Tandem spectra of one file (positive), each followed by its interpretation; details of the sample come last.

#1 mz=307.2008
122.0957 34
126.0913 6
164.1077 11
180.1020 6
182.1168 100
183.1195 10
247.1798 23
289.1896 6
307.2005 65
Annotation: Ion formula probably C17H27N2O3+. (p = 0.51). tR 3.8 min.
Fragment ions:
122.0957 C8H12N+ loss of C9H15NO3
126.0913 C7H12NO+ loss of C10H15NO2
180.1020 C10H14NO2+ loss of C7H13NO
182.1168 C10H16NO2+ loss of C7H11NO
247.1798 C15H23N2O+ loss of C2H4O2
289.1896 C17H25N2O2+ loss of H2O
307.2005 C17H27N2O3+ (precursor)

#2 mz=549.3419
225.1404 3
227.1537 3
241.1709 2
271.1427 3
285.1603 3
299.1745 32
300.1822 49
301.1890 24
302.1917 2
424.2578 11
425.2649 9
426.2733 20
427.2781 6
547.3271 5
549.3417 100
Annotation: C32H45N4O4+; most likely C32H44N4O4 as [M+H]+. No structure assigned. Likely class: Tetrapyrroles and derivatives. (p = 0.93). tR 4.2 min.
Fragment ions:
227.1537 C15H19N2+
271.1427 C16H19N2O2+
285.1603 C17H21N2O2+
299.1745 C18H23N2O2+
300.1822 C18H24N2O2+•
301.1890 C18H25N2O2+
424.2578 C25H34N3O3+ loss of C7H11NO
425.2649 C27H37O4+ loss of C5H8N4
426.2733 C25H36N3O3+ loss of C7H9NO
549.3417 C32H45N4O4+ (precursor)

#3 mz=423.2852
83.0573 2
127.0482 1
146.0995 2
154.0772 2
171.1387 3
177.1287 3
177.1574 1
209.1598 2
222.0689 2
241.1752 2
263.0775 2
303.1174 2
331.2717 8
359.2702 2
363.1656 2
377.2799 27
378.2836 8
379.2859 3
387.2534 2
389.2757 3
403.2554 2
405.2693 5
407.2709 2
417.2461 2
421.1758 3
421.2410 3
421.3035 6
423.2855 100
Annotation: Composition C23H39N2O5+; not identified further. (p = 0.94). tR 4.8 min.
Fragment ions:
331.2717 C21H35N2O+ loss of C2H4O4
377.2799 C22H37N2O3+ loss of CH2O2
423.2855 C23H39N2O5+ (precursor)

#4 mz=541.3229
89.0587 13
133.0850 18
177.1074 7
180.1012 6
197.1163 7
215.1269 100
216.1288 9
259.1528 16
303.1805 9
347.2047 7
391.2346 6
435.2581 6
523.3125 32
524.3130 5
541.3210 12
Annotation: C25H49O12+; most likely C25H48O12 as [M+H]+. No structure assigned. (p = 0.94). tR 3.8 min.
Structure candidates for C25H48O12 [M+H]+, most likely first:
0.19 O=C(O)CCCCCCCC(=O)OCCOCCOCCOCCOCCOCCOCCOCCO (in silico)
0.81 not listed
Fragment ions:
89.0587 C4H9O2+
133.0850 C6H13O3+
197.1163 C11H17O3+
215.1269 C11H19O4+
259.1528 C13H23O5+
303.1805 C15H27O6+
347.2047 C17H31O7+ loss of C8H18O5
435.2581 C21H39O9+ loss of C4H10O3
541.3210 C25H49O12+ (precursor)

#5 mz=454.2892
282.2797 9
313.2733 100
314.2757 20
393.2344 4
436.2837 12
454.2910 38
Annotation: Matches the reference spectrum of LPE 16:0: C21H44NO7P, ion [M+H]+. The spectrum gives chain length, not branching or attachment site. Class: lysophosphatidylethanolamine. tR 5.8 min.
Fragment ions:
282.2797 C18H36NO+ loss of C3H9O6P
313.2733 C19H37O3+ loss of C2H8NO4P
454.2910 C21H45NO7P+ (precursor)

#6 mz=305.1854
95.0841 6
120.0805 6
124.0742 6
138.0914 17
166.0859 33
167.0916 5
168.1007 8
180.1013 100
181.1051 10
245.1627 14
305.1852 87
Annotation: Composition C17H25N2O3+; not identified further. (p = 0.98). tR 3.2 min.
Fragment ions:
95.0841 C7H11+
120.0805 C8H10N+ loss of C9H15NO3
124.0742 C7H10NO+ loss of C10H15NO2
138.0914 C8H12NO+ loss of C9H13NO2
166.0859 C9H12NO2+ loss of C8H13NO
168.1007 C9H14NO2+ loss of C8H11NO
180.1013 C10H14NO2+ loss of C7H11NO
245.1627 C15H21N2O+ loss of C2H4O2
305.1852 C17H25N2O3+ (precursor)

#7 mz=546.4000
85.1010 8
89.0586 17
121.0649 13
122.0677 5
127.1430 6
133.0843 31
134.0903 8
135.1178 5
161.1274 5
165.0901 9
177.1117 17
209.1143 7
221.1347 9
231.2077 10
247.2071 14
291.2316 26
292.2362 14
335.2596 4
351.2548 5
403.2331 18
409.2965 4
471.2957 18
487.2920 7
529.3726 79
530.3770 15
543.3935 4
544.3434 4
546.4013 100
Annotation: C29H56NO8+; most likely C29H52O8 as [M+NH4]+. No structure assigned. (p = 0.91). tR 6.4 min.
Structure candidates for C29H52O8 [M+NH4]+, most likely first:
0.30 CCCCCCC(C)(C)c1ccc(OCCOCCOCCOCCOCCOCCOCCO)cc1
0.15 CCCCCCCCCc1ccc(OCCOCCOCCOCCOCCOCCOCCO)cc1
0.05 CCC(C)CCC(CC)c1ccc(OCCOCCOCCOCCOCCOCCOCCO)cc1
0.04 CC(C)CCCCCCc1ccc(OCCOCCOCCOCCOCCOCCOCCO)cc1
0.46 not listed
Fragment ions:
85.1010 C6H13+
121.0649 C8H9O+
165.0901 C10H13O2+
291.2316 C19H31O2+
403.2331 C20H35O8+ loss of C9H21N
529.3726 C29H53O8+ loss of NH3
546.4013 C29H56NO8+ (precursor)

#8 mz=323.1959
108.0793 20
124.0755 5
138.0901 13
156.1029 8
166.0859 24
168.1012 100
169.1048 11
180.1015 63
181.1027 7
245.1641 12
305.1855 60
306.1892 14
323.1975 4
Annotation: Ion formula probably C17H27N2O4+. (p = 0.64). tR 3.3 min.
Fragment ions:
108.0793 C7H10N+
124.0755 C7H10NO+ loss of C10H17NO3
138.0901 C8H12NO+ loss of C9H15NO3
166.0859 C9H12NO2+ loss of C8H15NO2
168.1012 C9H14NO2+ loss of C8H13NO2
180.1015 C10H14NO2+ loss of C7H13NO2
245.1641 C15H21N2O+ loss of C2H6O3
305.1855 C17H25N2O3+ loss of H2O
323.1975 C17H27N2O4+ (precursor)

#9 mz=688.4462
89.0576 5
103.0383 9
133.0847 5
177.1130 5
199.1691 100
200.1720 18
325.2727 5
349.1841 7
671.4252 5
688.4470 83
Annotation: C32H66NO14+; most likely C32H62O14 as [M+NH4]+. No structure assigned. Likely class: Carboxylic acids and derivatives. (p = 0.93). tR 5.7 min.
Structure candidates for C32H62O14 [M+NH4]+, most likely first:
0.50 CCCCCCCCCC(=O)OCCOCCOCCOCCOCCOCCOCCOCCOCCOCCOCC(=O)O
0.05 CCCCCCCCCC(=O)OCCOC(=O)COCCOCCOCCOCCOCCOCCOCCOCCOCCO (in silico)
0.45 not listed
Fragment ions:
103.0383 C4H7O3+
133.0847 C6H13O3+
199.1691 C12H23O2+
325.2727 C20H37O3+
349.1841 C16H29O8+
688.4470 C32H66NO14+ (precursor)

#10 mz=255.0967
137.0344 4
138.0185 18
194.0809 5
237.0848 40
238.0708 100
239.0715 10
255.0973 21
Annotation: Composition C11H15N2O5+; not identified further. (p = 1.00). tR 2.3 min.
Fragment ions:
137.0344 C6H5N2O2+ loss of C5H10O3
138.0185 C6H4NO3+ loss of C5H11NO2
194.0809 C10H12NO3+ loss of CH3NO2
237.0848 C11H13N2O4+ loss of H2O
238.0708 C11H12NO5+ loss of NH3
255.0973 C11H15N2O5+ (precursor)

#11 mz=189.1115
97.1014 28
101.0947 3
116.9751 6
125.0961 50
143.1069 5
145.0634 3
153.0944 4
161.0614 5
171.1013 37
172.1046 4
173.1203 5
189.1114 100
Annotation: Level 2: Azelaic acid | C9H16O4 | [M+H]+ | C(CCCCCC(=O)O)CC(=O)O In shorthand, FA 9:1;O2. Isomers are not excluded. Class: Lipids and lipid-like molecules / Fatty Acyls. tR 3.1 min.
Fragment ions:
97.1014 C7H13+ loss of C2H4O4
125.0961 C8H13O+ loss of CH2O2 + H2O
143.1069 C8H15O2+ loss of CH2O2
171.1013 C9H15O3+ loss of H2O
189.1114 C9H17O4+ (precursor)

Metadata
Organism: Homo sapiens
Acquired on: maXis
Study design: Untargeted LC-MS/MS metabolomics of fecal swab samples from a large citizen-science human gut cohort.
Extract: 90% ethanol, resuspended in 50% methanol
Clinical group: healthy
Material: feces
Dataset: AmericanGut3K dataset
Repository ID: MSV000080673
